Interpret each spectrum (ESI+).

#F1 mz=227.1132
(227.114,100.0) [C9H15N4O3+ (precursor)]
(110.073,67.0)
(210.086,52.5) [C9H12N3O3+ loss of NH3]
(156.076,32.6) [C6H10N3O2+ loss of C3H5NO]
(122.073,20.0)
(114.091,16.3)
(164.081,13.0) [C8H10N3O+ loss of CH5NO2]
(192.986,10.1)
(181.109,9.8) [C8H13N4O+ loss of CH2O2]
(83.061,9.2) [C4H7N2+]
Interpretation: Level 3: C9H14N4O3 | [M+H]+ | Carnosine or isomer | NCCC(O)=NC(Cc1cnc[nH]1)C(=O)O. RT 25 s.

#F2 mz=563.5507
(282.278,100.0) [C18H36NO+]
(563.551,19.0) [C36H71N2O2+ (precursor)]
(247.242,14.1) [C18H31+]
(265.253,13.1) [C18H33O+]
(226.232,2.6)
Interpretation: Composition C36H71N2O2+; not identified further. Likely class: Fatty Acyls. Confidence 1.00. RT 164 s.

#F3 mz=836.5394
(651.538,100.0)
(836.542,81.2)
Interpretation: phosphatidylserine; PS 40:6; C46H78NO10P; [M+H]+. RT 335 s.

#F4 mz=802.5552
(603.536,100.0) [C39H71O4+]
(184.073,21.5) [C5H15NO4P+]
(800.090,10.1)
(219.172,9.3)
(627.527,8.6)
(743.489,6.8) [C40H72O10P+ loss of C3H9N]
(744.563,5.8)
(627.594,5.4) [C39H79O5+]
(617.542,5.3)
(772.582,5.0)
Interpretation: C43H81NO10P+; most likely C43H80NO10P as [M+H]+. No structure assigned. Confidence 0.94. RT 368 s.
Ranked candidates for C43H80NO10P [M+H]+: 9% CCCCCCCCC=CCCCCCCCC(=O)OCC(COP(=O)(O)OCC(N)C(=O)OC)OC(=O)CCCCCCCC=CCCCCCCCC | 5% CCCCCCCCC=CCCCCCCCC(=O)OCC(COP(=O)(O)OC(C)C(N)C(=O)O)OC(=O)CCCCCCCC=CCCCCCCCC | 3% CCCCCCCCC=CCCCCCCCC(=O)OCC(COP(=O)(O)OCCNCC(=O)O)OC(=O)CCCCCCCC=CCCCCCCCC (in silico) | 83% not listed

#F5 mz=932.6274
(655.566,100.0) [C43H75O4+]
(932.619,23.0) [C49H91NO13P+ (precursor)]
(915.595,14.4) [C49H88O13P+ loss of NH3]
(897.685,2.5)
Interpretation: [M+NH4]+ of PI 40:4, C49H87O13P (rule-based lipid annotation). RT 381 s.

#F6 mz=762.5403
(385.274,100.0) [C25H37O3+]
(378.276,50.0) [C19H41NO4P+]
(184.072,26.5) [C5H15NO4P+]
(621.527,18.6) [C42H69O3+]
(185.075,6.8)
(508.292,6.1)
(280.301,5.4) [C19H38N+]
(293.278,3.8)
(744.556,2.4)
(719.475,2.4)
Interpretation: Composition C44H77NO7P+; not identified further. Likely class: Glycerophospholipids. Confidence 1.00. RT 411 s.

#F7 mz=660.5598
(660.556,100.0) [C41H74NO5+ (precursor)]
(643.527,48.7) [C41H71O5+ loss of NH3]
(313.273,48.0) [C19H37O3+]
(387.289,30.5) [C25H39O3+]
(625.519,26.6) [C41H69O4+ loss of H2O + NH3]
(339.288,25.8) [C21H39O3+]
(287.235,6.1) [C20H31O+]
(361.271,5.7)
(295.240,3.9)
(215.182,3.3)
Interpretation: Level 3: DG 38:5 | C41H70O5 | [M+NH4]+. RT 457 s.

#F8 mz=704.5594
(704.558,100.0) [C39H79NO7P+ (precursor)]
(313.274,47.2) [C19H37O3+]
(392.289,22.1)
(563.541,11.5) [C37H71O3+]
(294.317,3.3)
(307.299,1.8)
(436.268,1.5)
(563.517,1.5)
(364.259,1.4)
(631.320,1.3)
Interpretation: Composition C39H79NO7P+; not identified further. Likely class: Glycerophospholipids. Confidence 0.99. RT 458 s.

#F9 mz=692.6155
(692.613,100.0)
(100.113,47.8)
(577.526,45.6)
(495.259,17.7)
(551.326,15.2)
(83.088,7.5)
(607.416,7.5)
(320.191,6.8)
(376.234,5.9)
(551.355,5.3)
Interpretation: No confident match or formula. RT 459 s.

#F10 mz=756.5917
(756.588,100.0) [C43H83NO7P+ (precursor)]
(337.275,24.7) [C21H37O3+]
(420.324,14.7) [C22H47NO4P+]
(615.565,9.5)
(365.304,5.4) [C23H41O3+]
(392.294,3.6)
(393.335,1.5) [C25H45O3+]
(738.567,1.4)
(364.260,1.4) [C18H39NO4P+]
(460.291,1.4)
Interpretation: C43H83NO7P+; most likely C43H82NO7P as [M+H]+. No structure assigned. Likely class: Glycerophospholipids. Confidence 0.99. RT 468 s.

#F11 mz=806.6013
(806.607,100.0) [C47H85NO7P+ (precursor)]
(361.275,15.6) [C23H37O3+]
(446.341,14.4) [C24H49NO4P+]
(665.591,11.1)
(387.290,6.5) [C25H39O3+]
(415.322,4.1) [C27H43O3+]
(420.324,2.9)
(484.274,2.3)
(788.615,1.1)
(788.579,0.9)
Interpretation: C47H85NO7P+; most likely C47H84NO7P as [M+H]+. No structure assigned. Confidence 0.97. RT 468 s.

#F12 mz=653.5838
(548.483,100.0) [C35H64O4+•]
(59.063,55.6)
(382.293,35.8) [C22H40NO4+]
(436.352,25.5)
(293.234,20.9) [C18H31NO2+•]
(88.117,20.0)
(382.312,11.9)
(59.068,7.0)
Interpretation: Composition C39H77N2O5+; not identified further. This ion alone may not settle the call. Confidence 0.93. RT 482 s.

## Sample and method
Species: Homo sapiens
Study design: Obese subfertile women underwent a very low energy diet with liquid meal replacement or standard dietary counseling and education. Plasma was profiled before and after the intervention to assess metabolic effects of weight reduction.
Material: plasma
Data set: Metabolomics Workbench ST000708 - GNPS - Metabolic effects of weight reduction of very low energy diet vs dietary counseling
